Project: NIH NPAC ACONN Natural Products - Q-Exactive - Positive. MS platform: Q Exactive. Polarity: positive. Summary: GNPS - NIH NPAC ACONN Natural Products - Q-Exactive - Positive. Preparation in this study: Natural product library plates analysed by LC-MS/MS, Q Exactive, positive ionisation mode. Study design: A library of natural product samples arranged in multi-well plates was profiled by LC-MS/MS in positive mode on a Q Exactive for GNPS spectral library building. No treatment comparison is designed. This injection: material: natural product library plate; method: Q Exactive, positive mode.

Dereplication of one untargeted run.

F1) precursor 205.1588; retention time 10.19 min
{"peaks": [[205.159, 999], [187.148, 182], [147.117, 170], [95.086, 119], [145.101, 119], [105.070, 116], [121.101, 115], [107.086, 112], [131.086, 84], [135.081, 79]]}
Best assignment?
Composition C14H21O+; not identified further.
Peaks:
95.086 C7H11+ (loss of C7H10O)
105.070 C8H9+ (loss of C6H12O)
107.086 C8H11+ (loss of C6H10O)
121.101 C9H13+ (loss of C5H8O)
131.086 C10H11+ (loss of C4H10O)
135.081 C9H11O+ (loss of C5H10)
145.101 C11H13+ (loss of C3H8O)
147.117 C11H15+ (loss of C3H6O)
187.148 C14H19+ (loss of H2O)
205.159 precursor

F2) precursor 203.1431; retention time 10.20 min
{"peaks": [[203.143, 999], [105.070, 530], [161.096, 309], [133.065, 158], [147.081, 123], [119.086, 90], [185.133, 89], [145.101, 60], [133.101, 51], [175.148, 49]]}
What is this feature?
Composition C14H19O+; not identified further.
Peaks:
105.070 C8H9+ (loss of C6H10O)
119.086 C9H11+ (loss of C5H8O)
133.065 C9H9O+ (loss of C5H10)
133.101 C10H13+ (loss of C4H6O)
145.101 C11H13+ (loss of C3H6O)
147.081 C10H11O+ (loss of C4H8)
161.096 C11H13O+ (loss of C3H6)
175.148 C13H19+ (loss of CO)
185.133 C14H17+ (loss of H2O)
203.143 precursor

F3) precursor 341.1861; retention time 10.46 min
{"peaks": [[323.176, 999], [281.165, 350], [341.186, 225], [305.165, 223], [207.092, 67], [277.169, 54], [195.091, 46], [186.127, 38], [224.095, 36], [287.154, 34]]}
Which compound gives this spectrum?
Ion C20H25N2O3+, likely [M+H]+ of C20H24N2O3; structure open.
Peaks:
195.091 C13H11N2+ (loss of C7H14O3)
207.092 C14H11N2+ (loss of C6H14O3)
277.169 C19H21N2+ (loss of CH2O2 + H2O)
281.165 C18H21N2O+ (loss of C2H4O2)
305.165 C20H21N2O+ (loss of 2 H2O)
323.176 C20H23N2O2+ (loss of H2O)
341.186 precursor

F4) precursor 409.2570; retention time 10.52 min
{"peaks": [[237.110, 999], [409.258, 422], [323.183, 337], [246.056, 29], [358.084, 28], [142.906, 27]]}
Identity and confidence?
No annotation.

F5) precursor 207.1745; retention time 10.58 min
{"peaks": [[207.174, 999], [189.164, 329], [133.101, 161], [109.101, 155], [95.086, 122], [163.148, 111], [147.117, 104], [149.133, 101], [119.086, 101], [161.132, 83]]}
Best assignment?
Composition C14H23O+; not identified further.
Peaks:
95.086 C7H11+ (loss of C7H12O)
109.101 C8H13+ (loss of C6H10O)
119.086 C9H11+ (loss of C5H12O)
133.101 C10H13+ (loss of C4H10O)
147.117 C11H15+ (loss of C3H8O)
149.133 C11H17+ (loss of C3H6O)
161.132 C12H17+ (loss of C2H6O)
163.148 C12H19+ (loss of C2H4O)
189.164 C14H21+ (loss of H2O)
207.174 precursor

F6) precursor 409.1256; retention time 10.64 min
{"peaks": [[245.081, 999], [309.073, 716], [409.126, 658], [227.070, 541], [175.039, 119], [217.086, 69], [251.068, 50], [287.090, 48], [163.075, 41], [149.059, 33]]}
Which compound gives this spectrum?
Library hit: (9-acetyloxy-8,8-dimethyl-2-oxo-9,10-dihydropyrano[2,3-f]chromen-10-yl) (Z)-2-methylbut-2-enoate; C21H22O7; [M+Na]+; CC=C(C)C(=O)OC1c2c(ccc3ccc(=O)oc23)OC(C)(C)C1OC(C)=O.
Peaks:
149.059 C9H9O2+
163.075 C10H11O2+
175.039 C10H7O3+
217.086 C13H13O3+ (loss of C8H9NaO4)
227.070 C14H11O3+ (loss of C7H11NaO4)
245.081 C14H13O4+ (loss of C7H9NaO3)
251.068 C14H12NaO3+ (loss of C7H10O4)
287.090 C16H15O5+ (piece *C1c2c(ccc3ccc(=O)oc23)OC(C)(C)C1OC(C)=O)
309.073 C16H14NaO5+ (loss of C5H8O2)
409.126 precursor

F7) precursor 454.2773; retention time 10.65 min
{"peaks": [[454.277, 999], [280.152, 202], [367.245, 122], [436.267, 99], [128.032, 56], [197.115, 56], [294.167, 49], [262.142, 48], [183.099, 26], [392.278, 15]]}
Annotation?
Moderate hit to 3-hydroxy-2-[[3-(3-hydroxy-6-methyloctanoyl)oxy-8-methylnonanoyl]amino]propanoic acid, CCC(C)CCC(O)CC(=O)OC(CCCCC(C)C)CC(=O)NC(CO)C(=O)O; C22H41NO7 as [M+Na]+. The formula is firmer than the structure.
Peaks:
128.032 C3H7NNaO3+
262.142 C13H21NNaO3+ (loss of C9H20O4)
280.152 C13H23NNaO4+ (loss of C9H18O3)
294.167 C14H25NNaO4+ (loss of C8H16O3)
367.245 C19H36NaO5+ (loss of C3H5NO2)
392.278 C21H39NNaO4+ (loss of CH2O3)
436.267 C22H39NNaO6+ (loss of H2O)
454.277 precursor

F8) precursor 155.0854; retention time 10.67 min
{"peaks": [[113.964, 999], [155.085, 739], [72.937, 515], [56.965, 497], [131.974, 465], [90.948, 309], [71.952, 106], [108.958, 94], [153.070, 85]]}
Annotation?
Unassigned.

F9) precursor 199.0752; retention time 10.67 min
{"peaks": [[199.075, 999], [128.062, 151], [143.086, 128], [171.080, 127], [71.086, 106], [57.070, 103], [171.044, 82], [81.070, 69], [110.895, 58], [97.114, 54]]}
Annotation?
Tentative composition C13H11O2+.
Peaks:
128.062 C10H8+•
143.086 C11H11+ (loss of C2O2)
171.044 C11H7O2+ (loss of C2H4)
171.080 C12H11O+ (loss of CO)
199.075 precursor

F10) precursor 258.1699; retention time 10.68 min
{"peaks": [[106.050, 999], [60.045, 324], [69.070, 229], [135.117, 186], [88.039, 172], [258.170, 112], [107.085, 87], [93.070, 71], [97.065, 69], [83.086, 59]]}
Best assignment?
Composition C13H24NO4+; not identified further.
Peaks:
60.045 C2H6NO+ (loss of C11H18O3)
69.070 C5H9+ (loss of C8H15NO4)
83.086 C6H11+ (loss of C7H13NO4)
88.039 C3H6NO2+ (loss of C10H18O2)
93.070 C7H9+ (loss of C6H15NO4)
97.065 C6H9O+ (loss of C7H15NO3)
106.050 C3H8NO3+ (loss of C10H16O)
107.085 C8H11+ (loss of C5H13NO4)
135.117 C10H15+ (loss of C3H9NO4)
258.170 precursor

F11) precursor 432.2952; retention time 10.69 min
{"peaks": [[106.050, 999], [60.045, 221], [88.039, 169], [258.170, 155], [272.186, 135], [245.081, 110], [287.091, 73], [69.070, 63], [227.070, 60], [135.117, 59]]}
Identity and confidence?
Ion C22H42NO7+, likely [M+H]+ of C22H41NO7; structure open. Likely class: Carboxylic acids and derivatives.
Peaks:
60.045 C2H6NO+
69.070 C5H9+
88.039 C3H6NO2+
106.050 C3H8NO3+
135.117 C10H15+
258.170 C13H24NO4+ (loss of C9H18O3)
272.186 C14H26NO4+ (loss of C8H16O3)

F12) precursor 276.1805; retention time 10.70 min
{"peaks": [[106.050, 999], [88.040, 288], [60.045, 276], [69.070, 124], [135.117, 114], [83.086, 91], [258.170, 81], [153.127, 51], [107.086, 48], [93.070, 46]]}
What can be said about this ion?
Ion C13H26NO5+, likely [M+H]+ of C13H25NO5; structure open.
Candidates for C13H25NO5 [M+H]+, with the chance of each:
3-hydroxydecanoyl serine, CCCCCCCC(O)CC(=O)NC(CO)C(=O)O (0.20)
other (0.80)
Peaks:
60.045 C2H6NO+
69.070 C5H9+
83.086 C6H11+ (loss of C7H15NO5)
88.040 C3H6NO2+ (loss of C10H20O3)
93.070 C7H9+ (loss of C6H17NO5)
106.050 C3H8NO3+ (loss of C10H18O2)
107.086 C8H11+ (loss of C5H15NO5)
135.117 C10H15+ (loss of C3H11NO5)
153.127 C10H17O+ (loss of C3H9NO4)
258.170 C13H24NO4+ (loss of H2O)

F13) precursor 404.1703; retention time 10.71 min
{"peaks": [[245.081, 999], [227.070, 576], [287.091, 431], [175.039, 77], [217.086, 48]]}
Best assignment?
Neutral formula C21H22O7 ([M+NH4]+); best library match (9-acetyloxy-8,8-dimethyl-2-oxo-9,10-dihydropyrano[2,3-f]chromen-10-yl) (Z)-2-methylbut-2-enoate, SMILES CC=C(C)C(=O)OC1c2c(ccc3ccc(=O)oc23)OC(C)(C)C1OC(C)=O. Belongs to Phenylpropanoids and polyketides > Coumarins and derivatives.
Peaks:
175.039 C10H7O3+
217.086 C13H13O3+ (loss of C8H13NO4)
227.070 C14H11O3+ (loss of C7H15NO4)
245.081 C14H13O4+ (loss of C7H13NO3)
287.091 C16H15O5+ (piece *C1c2c(ccc3ccc(=O)oc23)OC(C)(C)C1OC(C)=O)

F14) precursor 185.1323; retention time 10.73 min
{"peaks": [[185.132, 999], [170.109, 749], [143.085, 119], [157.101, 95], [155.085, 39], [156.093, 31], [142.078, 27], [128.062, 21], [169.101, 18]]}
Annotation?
Composition C14H17+; not identified further.
Peaks:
143.085 C11H11+ (loss of C3H6)
155.085 C12H11+ (loss of C2H6)
157.101 C12H13+ (loss of C2H4)
170.109 C13H14+•
185.132 precursor

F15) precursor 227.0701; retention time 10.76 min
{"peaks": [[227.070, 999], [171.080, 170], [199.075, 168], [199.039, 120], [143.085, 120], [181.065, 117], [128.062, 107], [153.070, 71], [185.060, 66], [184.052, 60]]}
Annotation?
Composition C14H11O3+; not identified further. Likely class: Coumarins and derivatives.
Peaks:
128.062 C10H8+•
143.085 C11H11+ (loss of C3O3)
153.070 C12H9+ (loss of C2H2O3)
171.080 C12H11O+ (loss of C2O2)
181.065 C13H9O+ (loss of CH2O2)
184.052 C12H8O2+•
185.060 C12H9O2+ (loss of C2H2O)
199.039 C12H7O3+ (loss of C2H4)
199.075 C13H11O2+ (loss of CO)
227.070 precursor

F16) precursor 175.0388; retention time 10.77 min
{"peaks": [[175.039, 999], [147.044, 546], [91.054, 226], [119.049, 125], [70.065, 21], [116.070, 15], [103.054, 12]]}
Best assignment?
Composition C10H7O3+; not identified further.
Peaks:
91.054 C7H7+ (loss of C3O3)
119.049 C8H7O+ (loss of C2O2)
147.044 C9H7O2+ (loss of CO)
175.039 precursor

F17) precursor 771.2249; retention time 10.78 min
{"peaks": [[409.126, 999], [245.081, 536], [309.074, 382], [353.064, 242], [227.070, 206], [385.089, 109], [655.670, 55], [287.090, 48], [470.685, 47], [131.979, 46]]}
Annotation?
No annotation.

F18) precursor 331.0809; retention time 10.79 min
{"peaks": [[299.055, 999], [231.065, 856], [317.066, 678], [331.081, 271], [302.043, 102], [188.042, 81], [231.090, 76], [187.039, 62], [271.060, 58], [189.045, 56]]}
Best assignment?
Composition C17H15O7+; not identified further. Likely class: Benzopyrans.
Peaks:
187.039 C11H7O3+ (loss of C6H8O4)
231.065 C13H11O4+ (loss of C4H4O3)
271.060 C15H11O5+ (loss of C2H4O2)
299.055 C16H11O6+ (loss of CH4O)
302.043 C15H10O7+•
317.066 C16H13O7+ (loss of CH2)
331.081 precursor

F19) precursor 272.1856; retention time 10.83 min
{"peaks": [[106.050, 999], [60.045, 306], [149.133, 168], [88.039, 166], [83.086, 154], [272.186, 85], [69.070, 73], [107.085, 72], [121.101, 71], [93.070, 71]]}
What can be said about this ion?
Ion C14H26NO4+, likely [M+H]+ of C14H25NO4; structure open. Likely class: Carboxylic acids and derivatives.
Peaks:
60.045 C2H6NO+
69.070 C5H9+
83.086 C6H11+ (loss of C8H15NO4)
88.039 C3H6NO2+ (loss of C11H20O2)
93.070 C7H9+ (loss of C7H17NO4)
106.050 C3H8NO3+ (loss of C11H18O)
107.085 C8H11+ (loss of C6H15NO4)
121.101 C9H13+ (loss of C5H13NO4)
149.133 C11H17+ (loss of C3H9NO4)
272.186 precursor

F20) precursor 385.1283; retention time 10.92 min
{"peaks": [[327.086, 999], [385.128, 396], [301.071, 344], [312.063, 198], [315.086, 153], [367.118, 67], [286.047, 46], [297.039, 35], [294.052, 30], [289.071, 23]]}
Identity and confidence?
Level 3: C21H20O7 | [M+H]+ | COc1c2c(c(O)c3c(=O)c4c(OC)cccc4oc13)C1CCCC(C)(O2)O1 or isomer. Compound class: Benzopyrans.
Peaks:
289.071 C15H13O6+ (loss of C6H8O)
301.071 C16H13O6+ (loss of C5H8O)
312.063 C17H12O6+•
315.086 C17H15O6+ (loss of C4H6O)
327.086 C18H15O6+ (loss of C3H6O)
367.118 C21H19O6+ (loss of H2O)
385.128 precursor

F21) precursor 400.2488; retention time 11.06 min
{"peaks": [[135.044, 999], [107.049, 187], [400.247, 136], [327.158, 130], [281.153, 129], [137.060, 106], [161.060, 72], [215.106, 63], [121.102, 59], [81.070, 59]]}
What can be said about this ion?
Composition C24H34NO4+; not identified further. Likely class: Benzodioxoles.
Peaks:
81.070 C6H9+
107.049 C7H7O+
121.102 C9H13+
135.044 C8H7O2+
137.060 C8H9O2+
161.060 C10H9O2+
215.106 C14H15O2+ (loss of C10H19NO2)
281.153 C19H21O2+ (loss of C5H13NO2)
327.158 C20H23O4+ (loss of C4H11N)
400.247 precursor

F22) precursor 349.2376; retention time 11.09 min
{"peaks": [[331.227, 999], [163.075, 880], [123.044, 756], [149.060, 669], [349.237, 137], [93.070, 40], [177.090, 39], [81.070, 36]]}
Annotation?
Composition C21H33O4+; not identified further.
Peaks:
123.044 C7H7O2+
149.060 C9H9O2+
163.075 C10H11O2+ (loss of C11H22O2)
331.227 C21H31O3+ (loss of H2O)
349.237 precursor

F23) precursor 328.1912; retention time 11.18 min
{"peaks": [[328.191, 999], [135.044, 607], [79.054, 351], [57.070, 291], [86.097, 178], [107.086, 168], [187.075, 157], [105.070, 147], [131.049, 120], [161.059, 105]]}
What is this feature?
Composition C20H26NO3+; not identified further. Likely class: Benzodioxoles.
Peaks:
57.070 C4H9+
79.054 C6H7+
86.097 C5H12N+
105.070 C8H9+
107.086 C8H11+
131.049 C9H7O+ (loss of C11H19NO2)
135.044 C8H7O2+ (loss of C12H19NO)
161.059 C10H9O2+ (loss of C10H17NO)
187.075 C12H11O2+ (loss of C8H15NO)
328.191 precursor

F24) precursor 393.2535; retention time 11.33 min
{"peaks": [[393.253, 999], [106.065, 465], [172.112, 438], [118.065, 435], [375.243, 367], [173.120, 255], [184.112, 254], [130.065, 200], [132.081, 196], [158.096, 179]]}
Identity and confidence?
Composition C25H33N2O2+; not identified further.
Peaks:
106.065 C7H8N+
118.065 C8H8N+
130.065 C9H8N+
132.081 C9H10N+
158.096 C11H12N+
172.112 C12H14N+
173.120 C12H15N+•
184.112 C13H14N+
375.243 C25H31N2O+ (loss of H2O)
393.253 precursor

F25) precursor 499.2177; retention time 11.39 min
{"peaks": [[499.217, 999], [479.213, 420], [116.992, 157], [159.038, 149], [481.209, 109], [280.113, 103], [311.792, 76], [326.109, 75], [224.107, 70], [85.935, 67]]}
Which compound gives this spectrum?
Not annotated.

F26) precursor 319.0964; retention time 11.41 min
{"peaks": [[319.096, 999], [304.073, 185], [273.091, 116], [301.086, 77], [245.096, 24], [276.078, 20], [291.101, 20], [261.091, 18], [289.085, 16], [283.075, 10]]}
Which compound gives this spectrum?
Composition C20H15O4+; not identified further.
Peaks:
245.096 C18H13O+ (loss of C2H2O3)
261.091 C18H13O2+ (loss of C2H2O2)
273.091 C19H13O2+ (loss of CH2O2)
276.078 C18H12O3+•
283.075 C20H11O2+ (loss of 2 H2O)
289.085 C19H13O3+ (loss of CH2O)
291.101 C19H15O3+ (loss of CO)
301.086 C20H13O3+ (loss of H2O)
304.073 C19H12O4+•
319.096 precursor

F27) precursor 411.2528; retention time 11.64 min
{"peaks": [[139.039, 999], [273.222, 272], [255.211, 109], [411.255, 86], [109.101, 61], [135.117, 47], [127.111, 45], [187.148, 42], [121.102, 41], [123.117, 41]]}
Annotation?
Tentative composition C26H35O4+.
Candidates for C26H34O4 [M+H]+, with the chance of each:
Cc1cc(=O)c2c(o1)OC1(C)CCC3C4(C)C=CC(=O)C(C)(C)C4CCC3(C)C1C2 (in silico) (0.11)
CC1=CCC2C3(C)CCC(=O)C(C)(C)C3CCC2(C)C12Cc1c(cc(C)oc1=O)O2 (in silico) (0.03)
other (0.86)
Peaks:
109.101 C8H13+
121.102 C9H13+
123.117 C9H15+
127.111 C8H15O+
135.117 C10H15+
139.039 C7H7O3+
187.148 C14H19+
255.211 C19H27+ (loss of C7H8O4)
273.222 C19H29O+ (loss of C7H6O3)
411.255 precursor

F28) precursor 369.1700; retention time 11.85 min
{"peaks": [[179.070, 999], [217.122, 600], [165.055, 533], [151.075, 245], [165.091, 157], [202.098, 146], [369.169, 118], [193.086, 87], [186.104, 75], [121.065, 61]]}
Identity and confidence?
Composition C22H25O5+; not identified further.
Peaks:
121.065 C8H9O+
151.075 C9H11O2+
165.055 C9H9O3+
165.091 C10H13O2+
179.070 C10H11O3+ (loss of C12H14O2)
193.086 C11H13O3+ (loss of C11H12O2)
202.098 C13H14O2+•
217.122 C14H17O2+ (loss of C8H8O3)
369.169 precursor

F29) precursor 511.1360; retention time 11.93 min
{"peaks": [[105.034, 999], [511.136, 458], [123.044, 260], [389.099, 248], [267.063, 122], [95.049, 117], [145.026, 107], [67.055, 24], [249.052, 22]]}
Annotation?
Ion C28H24NaO8+, likely [M+Na]+ of C28H24O8; structure open. Likely class: Benzene and substituted derivatives.
Candidates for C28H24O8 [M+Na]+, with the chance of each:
O=C(OCC1=CC(OC(=O)c2ccccc2)C(O)C(OC(=O)c2ccccc2)C1O)c1ccccc1 (0.23)
O=C(OCC1=CC(O)C(O)C(OC(=O)c2ccccc2)C1OC(=O)c1ccccc1)c1ccccc1 (0.12)
O=C(OCC1=CC(OC(=O)c2ccccc2)C(OC(=O)c2ccccc2)C(O)C1O)c1ccccc1 (0.09)
O=C(OCC(OC(=O)c1ccccc1)C1C(=O)CC(O)C1OC(=O)c1ccccc1)c1ccccc1 (0.03)
other (0.53)
Peaks:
95.049 C6H7O+
105.034 C7H5O+
123.044 C7H7O2+
145.026 C7H6NaO2+
267.063 C14H12NaO4+
389.099 C21H18NaO6+ (loss of C7H6O2)
511.136 precursor

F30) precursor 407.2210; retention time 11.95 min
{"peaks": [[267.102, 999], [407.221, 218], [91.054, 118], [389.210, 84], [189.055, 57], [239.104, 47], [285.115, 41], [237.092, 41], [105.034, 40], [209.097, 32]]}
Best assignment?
Composition C26H31O4+; not identified further.
Peaks:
91.054 C7H7+
189.055 C11H9O3+
237.092 C16H13O2+ (loss of C10H18O2)
267.102 C17H15O3+ (loss of C9H16O)
389.210 C26H29O3+ (loss of H2O)
407.221 precursor
